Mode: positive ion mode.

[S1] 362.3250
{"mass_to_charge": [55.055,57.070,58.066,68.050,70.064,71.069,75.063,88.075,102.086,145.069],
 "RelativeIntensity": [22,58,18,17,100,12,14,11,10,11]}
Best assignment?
Likely formula C20H43NO4 ([M+H]+, ion C20H44NO4+). Likely class: Organonitrogen compounds. Eluted at 119 s.
Peaks:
  m/z 55.055 C4H7+
  m/z 57.070 C4H9+
  m/z 58.066 C3H8N+
  m/z 68.050 C4H6N+
  m/z 70.064 C4H8N+
  m/z 88.075 C4H10NO+
Chance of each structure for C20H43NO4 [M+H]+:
  CCCCCCCCCCCCN(CCOCCO)CCOCCO (22%)
  CCCCCCCCCCCCOCCOCCN(CCO)CCO (in silico) (5%)
  something else (73%)

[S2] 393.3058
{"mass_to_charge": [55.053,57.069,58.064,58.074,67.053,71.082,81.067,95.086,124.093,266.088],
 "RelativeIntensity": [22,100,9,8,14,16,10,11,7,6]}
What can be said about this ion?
Composition C21H42N2NaO3+; not identified further. This ion alone may not settle the call. Eluted at 140 s.
Peaks:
  m/z 55.053 C4H7+
  m/z 57.069 C4H9+
  m/z 58.064 C3H8N+
  m/z 67.053 C5H7+
  m/z 95.086 C7H11+

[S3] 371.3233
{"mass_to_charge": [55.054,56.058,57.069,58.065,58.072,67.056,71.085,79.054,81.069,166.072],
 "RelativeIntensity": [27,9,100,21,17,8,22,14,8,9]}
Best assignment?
Composition C21H43N2O3+; not identified further. Eluted at 142 s.
Peaks:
  m/z 55.054 C4H7+
  m/z 57.069 C4H9+
  m/z 58.065 C3H8N+
  m/z 71.085 C5H11+
  m/z 79.054 C6H7+
  m/z 81.069 C6H9+

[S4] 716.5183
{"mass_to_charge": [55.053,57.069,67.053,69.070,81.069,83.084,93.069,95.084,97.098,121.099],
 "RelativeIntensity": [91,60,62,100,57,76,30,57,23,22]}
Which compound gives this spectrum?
Likely formula C39H74NO8P ([M+H]+, ion C39H75NO8P+). Likely class: Glycerophospholipids. Eluted at 169 s.
Peaks:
  m/z 55.053 C4H7+
  m/z 57.069 C4H9+
  m/z 67.053 C5H7+
  m/z 69.070 C5H9+
  m/z 81.069 C6H9+
  m/z 83.084 C6H11+
  m/z 93.069 C7H9+
  m/z 95.084 C7H11+
  m/z 121.099 C9H13+

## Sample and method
Sample origin: Antarctic bacteria
Instrument: Agilent QTOF
Preparation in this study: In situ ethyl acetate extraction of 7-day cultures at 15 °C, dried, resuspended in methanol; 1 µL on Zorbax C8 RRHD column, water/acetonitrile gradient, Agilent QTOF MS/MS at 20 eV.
Medium: ISP4
Project: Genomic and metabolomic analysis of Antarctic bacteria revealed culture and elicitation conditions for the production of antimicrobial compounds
Tags: Metabolome, Antarctic, Bacteria
